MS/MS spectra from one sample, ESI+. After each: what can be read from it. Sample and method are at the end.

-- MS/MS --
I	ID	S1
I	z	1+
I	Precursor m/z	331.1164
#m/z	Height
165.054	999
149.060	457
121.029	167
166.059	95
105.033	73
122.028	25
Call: Ion C18H19O6+, likely [M+H]+ of C18H18O6; structure open. Likely class: Benzene and substituted derivatives. (p = 0.95). RT 4.6 min.
Peak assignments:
- 105.033: C7H5O+
- 121.029: C7H5O2+
- 149.060: C9H9O2+
- 165.054: C9H9O3+
Structure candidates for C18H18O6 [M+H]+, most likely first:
- O=C(OCCOCCOC(=O)c1ccc(O)cc1)c1ccccc1 (in silico): 0.15
- O=C(OCCOCCOC(=O)c1ccccc1O)c1ccccc1 (in silico): 0.03
- not listed: 0.82

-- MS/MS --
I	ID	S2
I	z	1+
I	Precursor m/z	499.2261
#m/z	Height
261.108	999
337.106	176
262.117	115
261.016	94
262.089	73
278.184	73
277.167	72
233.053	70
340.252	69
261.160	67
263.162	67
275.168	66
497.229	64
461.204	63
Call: Ion C26H36NaO8+, likely [2M+Na]+ of C13H18O4; structure open. This ion alone may not settle the call. (p = 0.93). RT 4.7 min.
Peak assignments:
- 261.108: C13H18NaO4+
- 277.167: C13H25O6+
- 337.106: C18H18NaO5+

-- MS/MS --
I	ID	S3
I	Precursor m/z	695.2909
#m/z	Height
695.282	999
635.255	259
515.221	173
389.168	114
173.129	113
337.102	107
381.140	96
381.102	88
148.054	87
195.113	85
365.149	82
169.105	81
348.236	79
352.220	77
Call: No confident match or formula. RT 4.9 min.

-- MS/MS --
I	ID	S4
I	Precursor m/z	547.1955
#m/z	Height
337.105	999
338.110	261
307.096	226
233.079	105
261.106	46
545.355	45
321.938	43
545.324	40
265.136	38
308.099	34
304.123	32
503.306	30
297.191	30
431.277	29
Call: Unassigned. RT 5.0 min.

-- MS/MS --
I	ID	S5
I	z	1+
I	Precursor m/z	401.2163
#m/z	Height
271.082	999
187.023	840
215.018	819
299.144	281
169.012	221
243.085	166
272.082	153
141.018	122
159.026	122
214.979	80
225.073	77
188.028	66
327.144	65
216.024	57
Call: Ion C20H33O8+, likely [M+H]+ of C20H32O8; structure open. Likely class: Carboxylic acids and derivatives. (p = 0.97). RT 6.3 min.
Peak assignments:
- 141.018: C6H5O4+
- 169.012: C7H5O5+
- 187.023: C7H7O6+
- 215.018: C8H7O7+
- 243.085: C11H15O6+
- 271.082: C12H15O7+
- 327.144: C16H23O7+ (loss of C4H10O)

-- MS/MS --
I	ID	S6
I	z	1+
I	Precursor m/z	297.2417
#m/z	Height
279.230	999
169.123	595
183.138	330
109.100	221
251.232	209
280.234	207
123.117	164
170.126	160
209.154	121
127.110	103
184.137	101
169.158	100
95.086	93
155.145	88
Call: Composition C18H33O3+; not identified further. (p = 1.00). RT 6.4 min.
Peak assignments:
- 95.086: C7H11+
- 109.100: C8H13+
- 123.117: C9H15+
- 127.110: C8H15O+
- 155.145: C10H19O+
- 169.123: C10H17O2+
- 169.158: C11H21O+
- 183.138: C11H19O2+
- 209.154: C13H21O2+ (loss of C5H12O)
- 279.230: C18H31O2+ (loss of H2O)

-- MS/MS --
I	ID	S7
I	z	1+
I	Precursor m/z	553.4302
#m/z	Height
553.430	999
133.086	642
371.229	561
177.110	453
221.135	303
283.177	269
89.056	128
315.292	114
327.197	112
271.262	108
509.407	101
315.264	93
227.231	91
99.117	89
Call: Ion C29H61O9+, likely [M+H]+ of C29H60O9; structure open. (p = 0.90). RT 6.6 min.
Peak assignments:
- 99.117: C7H15+
- 133.086: C6H13O3+
- 271.262: C17H35O2+
- 283.177: C12H27O7+
- 315.292: C19H39O3+
- 371.229: C16H35O9+
- 509.407: C27H57O8+ (loss of C2H4O)
- 553.430: precursor
Structure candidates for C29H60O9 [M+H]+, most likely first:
- CCCCCCCCCCCCCOCCOCCOCCOCCOCCOCCOCCOCCO: 0.36
- CC(C)CCCCCCCCCCOCCOCCOCCOCCOCCOCCOCCOCCO: 0.05
- not listed: 0.59

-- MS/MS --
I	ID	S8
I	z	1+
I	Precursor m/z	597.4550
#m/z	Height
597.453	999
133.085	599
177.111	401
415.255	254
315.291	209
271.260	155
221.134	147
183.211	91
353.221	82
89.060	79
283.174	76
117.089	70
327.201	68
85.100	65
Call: Ion C31H65O10+, likely [M+H]+ of C31H64O10; structure open. (p = 0.93). RT 6.7 min.
Peak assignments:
- 85.100: C6H13+
- 89.060: C4H9O2+
- 117.089: C6H13O2+
- 133.085: C6H13O3+
- 177.111: C8H17O4+
- 183.211: C13H27+
- 221.134: C17H17+
- 283.174: C12H27O7+
- 315.291: C19H39O3+
- 327.201: C14H31O8+
- 353.221: C16H33O8+
- 415.255: C18H39O10+
- 597.453: precursor
Structure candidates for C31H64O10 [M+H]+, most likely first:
- CCCCCCCCCCCCCOCCOCCOCCOCCOCCOCCOCCOCCOCCO: 0.16
- CC(C)CCCCCCCCCCOCCOCCOCCOCCOCCOCCOCCOCCOCCO: 0.05
- not listed: 0.79

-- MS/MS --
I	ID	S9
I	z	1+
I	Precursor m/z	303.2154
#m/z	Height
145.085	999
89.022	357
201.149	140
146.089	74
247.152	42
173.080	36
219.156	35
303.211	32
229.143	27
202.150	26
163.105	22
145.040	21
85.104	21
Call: Ion C16H31O5+, likely [M+H]+ of C16H30O5; structure open. Likely class: Fatty Acyls. (p = 0.98). RT 6.8 min.
Peak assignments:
- 89.022: C3H5O3+
- 145.085: C7H13O3+
- 201.149: C11H21O3+
- 247.152: C12H23O5+ (loss of C4H8)
Structure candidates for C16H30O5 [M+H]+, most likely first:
- dibutyl 2-butoxybutanedioate, CCCCOC(=O)CC(OCCCC)C(=O)OCCCC: 0.50
- bis(2-methylpropyl) 2-(2-methylpropoxy)butanedioate, CC(C)COC(=O)CC(OCC(C)C)C(=O)OCC(C)C: 0.15
- not listed: 0.35

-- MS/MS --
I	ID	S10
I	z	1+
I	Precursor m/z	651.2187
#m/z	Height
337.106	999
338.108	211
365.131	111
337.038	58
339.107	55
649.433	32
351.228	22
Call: Composition C36H36NaO10+; not identified further. (p = 0.98). RT 7.1 min.

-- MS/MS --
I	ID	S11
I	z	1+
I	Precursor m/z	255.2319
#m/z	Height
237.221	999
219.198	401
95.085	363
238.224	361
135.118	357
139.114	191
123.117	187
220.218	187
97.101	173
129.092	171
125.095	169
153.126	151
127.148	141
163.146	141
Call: Composition C16H31O2+; not identified further. (p = 0.99). RT 7.1 min.
Peak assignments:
- 95.085: C7H11+
- 97.101: C7H13+
- 123.117: C9H15+
- 125.095: C8H13O+
- 127.148: C9H19+
- 129.092: C7H13O2+
- 135.118: C10H15+
- 153.126: C10H17O+
- 237.221: C16H29O+ (loss of H2O)
Structure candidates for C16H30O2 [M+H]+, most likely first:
- 5-Dodecyldihydro-2(3H)-furanone, CCCCCCCCCCCCC1CCC(=O)O1: 0.10
- not listed: 0.90

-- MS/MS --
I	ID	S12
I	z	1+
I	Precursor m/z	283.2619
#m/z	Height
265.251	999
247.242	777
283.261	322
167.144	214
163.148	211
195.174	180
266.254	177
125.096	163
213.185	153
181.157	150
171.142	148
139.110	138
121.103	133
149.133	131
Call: Composition C18H35O2+; not identified further. (p = 1.00). RT 7.7 min.
Peak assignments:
- 125.096: C8H13O+
- 149.133: C11H17+
- 167.144: C11H19O+
- 181.157: C12H21O+
- 195.174: C13H23O+ (loss of C5H12O)
- 213.185: C13H25O2+ (loss of C5H10)
- 247.242: C18H31+ (loss of 2 H2O)
- 265.251: C18H33O+ (loss of H2O)
- 283.261: precursor

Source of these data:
Organism or sample type: Homo sapiens
Instrument: maXis
Treatment: decomposition of donor body outdoors
Method: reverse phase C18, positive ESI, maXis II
Clinical group: deceased
Material: skin swab
Extract: 80% methanol
Dataset: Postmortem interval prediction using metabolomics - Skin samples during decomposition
